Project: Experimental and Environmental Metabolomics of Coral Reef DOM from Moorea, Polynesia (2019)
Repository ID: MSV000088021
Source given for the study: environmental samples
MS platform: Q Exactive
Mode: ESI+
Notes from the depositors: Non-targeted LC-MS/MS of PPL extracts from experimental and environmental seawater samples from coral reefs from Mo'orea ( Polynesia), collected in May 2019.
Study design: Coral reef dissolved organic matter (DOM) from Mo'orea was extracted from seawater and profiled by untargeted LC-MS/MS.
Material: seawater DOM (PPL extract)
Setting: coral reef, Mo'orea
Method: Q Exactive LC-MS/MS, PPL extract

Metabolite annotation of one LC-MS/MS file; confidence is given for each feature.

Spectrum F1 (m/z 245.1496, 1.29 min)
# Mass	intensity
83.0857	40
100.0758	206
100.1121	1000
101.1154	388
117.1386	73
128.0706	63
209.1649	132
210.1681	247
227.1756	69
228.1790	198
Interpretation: The ion is C11H21N2O4+. (p = 0.99).
Peak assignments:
- 83.0857 C6H11+ loss of C5H10N2O4
- 100.0758 C5H10NO+ loss of C6H11NO3
- 100.1121 C6H14N+ loss of C5H7NO4
- 117.1386 C6H17N2+ loss of C5H4O4
- 128.0706 C6H10NO2+ loss of C5H11NO2

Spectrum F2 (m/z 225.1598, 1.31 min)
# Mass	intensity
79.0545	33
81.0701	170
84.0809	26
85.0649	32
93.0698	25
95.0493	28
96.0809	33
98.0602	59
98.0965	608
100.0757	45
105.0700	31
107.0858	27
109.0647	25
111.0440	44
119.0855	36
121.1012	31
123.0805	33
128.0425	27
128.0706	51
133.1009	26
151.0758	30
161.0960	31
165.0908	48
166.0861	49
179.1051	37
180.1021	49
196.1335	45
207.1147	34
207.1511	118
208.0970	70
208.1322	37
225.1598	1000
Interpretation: The ion is C12H21N2O2+. (p = 0.97).
Peak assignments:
- 79.0545 C6H7+ loss of C6H14N2O2
- 81.0701 C6H9+ loss of C6H12N2O2
- 84.0809 C5H10N+ loss of C7H11NO2
- 85.0649 C5H9O+ loss of C7H12N2O
- 93.0698 C7H9+ loss of C5H12N2O2
- 95.0493 C6H7O+ loss of C6H14N2O
- 96.0809 C6H10N+ loss of C6H11NO2
- 98.0602 C5H8NO+ loss of C7H13NO
- 98.0965 C6H12N+ loss of C6H9NO2
- 100.0757 C5H10NO+ loss of C7H11NO
- 105.0700 C8H9+ loss of C4H12N2O2
- 107.0858 C8H11+ loss of C4H10N2O2
- 109.0647 C7H9O+ loss of C5H12N2O
- 111.0440 C6H7O2+ loss of C6H14N2
- 119.0855 C9H11+ loss of C3H10N2O2
- 121.1012 C9H13+ loss of C3H8N2O2
- 123.0805 C8H11O+ loss of C4H10N2O
- 128.0706 C6H10NO2+ loss of C6H11N
- 133.1009 C10H13+ loss of C2H8N2O2
- 151.0758 C9H11O2+ loss of C3H10N2
- 161.0960 C11H13O+ loss of CH8N2O
- 165.0908 C10H13O2+ loss of C2H8N2
- 166.0861 C9H12NO2+ loss of C3H9N
- 180.1021 C10H14NO2+ loss of C2H7N
- 196.1335 C11H18NO2+ loss of CH3N
- 225.1598 C12H21N2O2+ (precursor)

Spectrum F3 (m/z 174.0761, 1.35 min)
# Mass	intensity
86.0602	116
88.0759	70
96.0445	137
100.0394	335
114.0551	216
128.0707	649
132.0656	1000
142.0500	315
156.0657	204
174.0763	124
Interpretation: Ion C7H12NO4+, likely [M+H]+ of C7H11NO4; structure open. (p = 0.99).
Peak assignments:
- 86.0602 C4H8NO+ loss of C3H4O3
- 88.0759 C4H10NO+ loss of C3H2O3
- 96.0445 C5H6NO+ loss of C2H6O3
- 100.0394 C4H6NO2+ loss of C3H6O2
- 114.0551 C5H8NO2+ loss of C2H4O2
- 128.0707 C6H10NO2+ loss of CH2O2
- 132.0656 C5H10NO3+ loss of C2H2O
- 142.0500 C6H8NO3+ loss of CH4O
- 156.0657 C7H10NO3+ loss of H2O
- 174.0763 C7H12NO4+ (precursor)

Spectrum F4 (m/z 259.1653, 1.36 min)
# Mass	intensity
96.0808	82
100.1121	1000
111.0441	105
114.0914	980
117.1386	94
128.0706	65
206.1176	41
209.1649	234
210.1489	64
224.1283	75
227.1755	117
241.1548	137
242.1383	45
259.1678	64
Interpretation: Ion C12H23N2O4+, likely [M+H]+ of C12H22N2O4; structure open. Class: Fatty Acyls. (p = 0.98).
Peak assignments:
- 96.0808 C6H10N+ loss of C6H13NO4
- 100.1121 C6H14N+ loss of C6H9NO4
- 111.0441 C6H7O2+ loss of C6H16N2O2
- 114.0914 C6H12NO+ loss of C6H11NO3
- 117.1386 C6H17N2+ loss of C6H6O4
- 128.0706 C6H10NO2+ loss of C6H13NO2
- 206.1176 C12H16NO2+ loss of 2 H2O + NH3
- 224.1283 C12H18NO3+ loss of H2O + NH3
- 241.1548 C12H21N2O3+ loss of H2O
- 242.1383 C12H20NO4+ loss of NH3
- 259.1678 C12H23N2O4+ (precursor)

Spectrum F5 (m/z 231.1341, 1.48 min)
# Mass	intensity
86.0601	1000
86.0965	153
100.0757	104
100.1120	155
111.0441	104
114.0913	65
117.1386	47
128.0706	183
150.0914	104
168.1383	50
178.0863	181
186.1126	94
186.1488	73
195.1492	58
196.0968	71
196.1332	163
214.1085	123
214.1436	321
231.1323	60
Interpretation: Ion C10H19N2O4+, likely [M+H]+ of C10H18N2O4; structure open. (p = 0.97).
Peak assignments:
- 86.0601 C4H8NO+ loss of C6H11NO3
- 86.0965 C5H12N+ loss of C5H7NO4
- 100.0757 C5H10NO+ loss of C5H9NO3
- 100.1120 C6H14N+ loss of C4H5NO4
- 111.0441 C6H7O2+ loss of C4H12N2O2
- 114.0913 C6H12NO+ loss of C4H7NO3
- 117.1386 C6H17N2+ loss of C4H2O4
- 128.0706 C6H10NO2+ loss of C4H9NO2
- 150.0914 C9H12NO+ loss of CH7NO3
- 178.0863 C10H12NO2+ loss of 2 H2O + NH3
- 186.1126 C9H16NO3+ loss of CH3NO
- 196.0968 C10H14NO3+ loss of H2O + NH3
- 214.1085 C10H16NO4+ loss of NH3
- 231.1323 C10H19N2O4+ (precursor)

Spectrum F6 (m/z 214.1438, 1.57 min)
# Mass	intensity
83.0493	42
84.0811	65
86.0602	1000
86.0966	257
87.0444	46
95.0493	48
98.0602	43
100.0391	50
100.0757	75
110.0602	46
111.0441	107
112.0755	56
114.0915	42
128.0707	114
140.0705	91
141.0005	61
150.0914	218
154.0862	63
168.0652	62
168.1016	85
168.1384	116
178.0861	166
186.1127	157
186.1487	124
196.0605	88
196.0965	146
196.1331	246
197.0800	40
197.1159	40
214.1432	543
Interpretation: The ion is C11H20NO3+. (p = 1.00).
Peak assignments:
- 83.0493 C5H7O+ loss of C6H13NO2
- 84.0811 C5H10N+ loss of C6H10O3
- 86.0602 C4H8NO+ loss of C7H12O2
- 86.0966 C5H12N+ loss of C6H8O3
- 87.0444 C4H7O2+ loss of C7H13NO
- 95.0493 C6H7O+ loss of C5H13NO2
- 98.0602 C5H8NO+ loss of C6H12O2
- 100.0391 C4H6NO2+ loss of C7H14O
- 100.0757 C5H10NO+ loss of C6H10O2
- 110.0602 C6H8NO+ loss of C5H12O2
- 111.0441 C6H7O2+ loss of C5H13NO
- 112.0755 C6H10NO+ loss of C5H10O2
- 114.0915 C6H12NO+ loss of C5H8O2
- 128.0707 C6H10NO2+ loss of C5H10O
- 140.0705 C7H10NO2+ loss of C4H10O
- 150.0914 C9H12NO+ loss of C2H8O2
- 154.0862 C8H12NO2+ loss of C3H8O
- 168.1016 C9H14NO2+ loss of C2H6O
- 168.1384 C10H18NO+ loss of CH2O2
- 186.1127 C9H16NO3+ loss of C2H4
- 186.1487 C10H20NO2+ loss of CO
- 196.1331 C11H18NO2+ loss of H2O
- 214.1432 C11H20NO3+ (precursor)

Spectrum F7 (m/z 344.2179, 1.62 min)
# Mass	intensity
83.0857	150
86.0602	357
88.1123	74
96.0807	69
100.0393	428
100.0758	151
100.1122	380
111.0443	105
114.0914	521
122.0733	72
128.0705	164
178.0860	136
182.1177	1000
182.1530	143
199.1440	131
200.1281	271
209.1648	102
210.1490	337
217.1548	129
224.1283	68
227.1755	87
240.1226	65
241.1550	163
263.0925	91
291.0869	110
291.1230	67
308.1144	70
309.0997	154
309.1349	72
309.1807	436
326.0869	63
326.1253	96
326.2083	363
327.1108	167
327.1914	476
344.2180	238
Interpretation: Ion C16H30N3O5+, likely [M+H]+ of C16H29N3O5; structure open. (p = 0.85).
Peak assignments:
- 83.0857 C6H11+
- 86.0602 C4H8NO+
- 88.1123 C5H14N+
- 96.0807 C6H10N+
- 100.0393 C4H6NO2+
- 100.0758 C5H10NO+
- 100.1122 C6H14N+
- 111.0443 C6H7O2+
- 114.0914 C6H12NO+
- 128.0705 C6H10NO2+
- 178.0860 C10H12NO2+ loss of C6H18N2O3
- 182.1177 C10H16NO2+ loss of C6H14N2O3
- 199.1440 C10H19N2O2+ loss of C6H11NO3
- 200.1281 C10H18NO3+ loss of C6H12N2O2
- 209.1648 C12H21N2O+ loss of C4H9NO4
- 210.1490 C12H20NO2+ loss of C4H10N2O3
- 217.1548 C10H21N2O3+ loss of C6H9NO2
- 224.1283 C12H18NO3+ loss of C4H12N2O2
- 227.1755 C12H23N2O2+ loss of C4H7NO3
- 240.1226 C12H18NO4+ loss of C4H12N2O
- 241.1550 C12H21N2O3+ loss of C4H9NO2
- 309.1807 C16H25N2O4+ loss of H2O + NH3
- 326.2083 C16H28N3O4+ loss of H2O
- 327.1914 C16H27N2O5+ loss of NH3
- 344.2180 C16H30N3O5+ (precursor)

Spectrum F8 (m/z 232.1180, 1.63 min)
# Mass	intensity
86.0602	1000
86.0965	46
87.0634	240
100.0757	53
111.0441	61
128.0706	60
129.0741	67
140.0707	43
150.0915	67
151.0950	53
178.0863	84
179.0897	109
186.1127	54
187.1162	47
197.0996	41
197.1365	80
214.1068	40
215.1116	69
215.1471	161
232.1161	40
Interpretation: Ion C10H18NO5+, likely [M+H]+ of C10H17NO5; structure open. (p = 0.92).
Peak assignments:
- 86.0602 C4H8NO+ loss of C6H10O4
- 86.0965 C5H12N+ loss of C5H6O5
- 100.0757 C5H10NO+ loss of C5H8O4
- 111.0441 C6H7O2+ loss of C4H11NO3
- 128.0706 C6H10NO2+ loss of C4H8O3
- 140.0707 C7H10NO2+ loss of C3H8O3
- 150.0915 C9H12NO+ loss of CH6O4
- 178.0863 C10H12NO2+ loss of 3 H2O
- 186.1127 C9H16NO3+ loss of CH2O2
- 214.1068 C10H16NO4+ loss of H2O
- 232.1161 C10H18NO5+ (precursor)
